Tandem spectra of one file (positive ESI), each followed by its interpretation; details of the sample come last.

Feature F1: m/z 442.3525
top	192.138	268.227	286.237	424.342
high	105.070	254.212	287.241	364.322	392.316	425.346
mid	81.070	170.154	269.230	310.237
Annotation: Ion C25H48NO5+, likely [M+H]+ of C25H47NO5; structure open. (p = 0.95). It comes off at 286 s.
Fragment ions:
81.070 C6H9+
105.070 C8H9+
170.154 C10H20NO+
192.138 C12H18NO+
254.212 C15H28NO2+ loss of C10H20O3
268.227 C16H30NO2+ loss of C9H18O3
286.237 C16H32NO3+ loss of C9H16O2
310.237 C18H32NO3+ loss of C7H16O2
364.322 C23H42NO2+ loss of C2H6O3
392.316 C24H42NO3+ loss of CH6O2
424.342 C25H46NO4+ loss of H2O

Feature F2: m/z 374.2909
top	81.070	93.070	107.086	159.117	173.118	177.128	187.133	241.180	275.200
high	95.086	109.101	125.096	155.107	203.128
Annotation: Ion C20H40NO5+, likely [M+NH4]+ of C20H36O5; structure open. (p = 0.93). It comes off at 288 s.
Fragment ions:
81.070 C6H9+
93.070 C7H9+
95.086 C7H11+
107.086 C8H11+
109.101 C8H13+
125.096 C8H13O+
155.107 C9H15O2+
159.117 C12H15+
173.118 C9H17O3+
177.128 C12H17O+ loss of C8H23NO4
187.133 C10H19O3+ loss of C10H21NO2
203.128 C10H19O4+ loss of C10H21NO
241.180 C14H25O3+ loss of C6H15NO2
275.200 C18H27O2+ loss of C2H13NO3

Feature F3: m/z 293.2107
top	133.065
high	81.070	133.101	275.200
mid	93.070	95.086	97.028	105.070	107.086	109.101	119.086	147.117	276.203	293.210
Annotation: Composition C18H29O3+; not identified further. (p = 1.00). It comes off at 289 s.
Fragment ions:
81.070 C6H9+
93.070 C7H9+
95.086 C7H11+ loss of C11H18O3
97.028 C5H5O2+ loss of C13H24O
105.070 C8H9+ loss of C10H20O3
107.086 C8H11+ loss of C10H18O3
109.101 C8H13+ loss of C10H16O3
119.086 C9H11+ loss of C9H18O3
133.065 C9H9O+ loss of C9H20O2
133.101 C10H13+ loss of C8H16O3
147.117 C11H15+ loss of C7H14O3
275.200 C18H27O2+ loss of H2O
293.210 C18H29O3+ precursor

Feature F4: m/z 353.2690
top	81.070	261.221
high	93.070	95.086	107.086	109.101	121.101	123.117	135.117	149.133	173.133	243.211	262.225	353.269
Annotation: Composition C21H37O4+; not identified further. (p = 1.00). It comes off at 293 s.
Fragment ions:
81.070 C6H9+
93.070 C7H9+
95.086 C7H11+
107.086 C8H11+
109.101 C8H13+
123.117 C9H15+
135.117 C10H15+
149.133 C11H17+
173.133 C13H17+ loss of C8H20O4
243.211 C18H27+ loss of C3H10O4
261.221 C18H29O+ loss of C3H8O3
353.269 C21H37O4+ precursor

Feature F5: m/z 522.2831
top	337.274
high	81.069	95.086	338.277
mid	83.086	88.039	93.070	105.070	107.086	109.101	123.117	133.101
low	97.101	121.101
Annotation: Composition C24H45NO9P+; not identified further. (p = 0.99). It comes off at 297 s.
Fragment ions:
81.069 C6H9+
83.086 C6H11+
88.039 C3H6NO2+
93.070 C7H9+
95.086 C7H11+
105.070 C8H9+
107.086 C8H11+
109.101 C8H13+
123.117 C9H15+
133.101 C10H13+
337.274 C21H37O3+ loss of C3H8NO6P

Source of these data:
Species: Zea mays
Acquired on: Q-Exactive
Preparation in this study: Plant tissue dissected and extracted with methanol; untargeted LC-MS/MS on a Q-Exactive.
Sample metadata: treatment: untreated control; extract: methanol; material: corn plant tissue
Project: Corn-Bacillus Interaction V
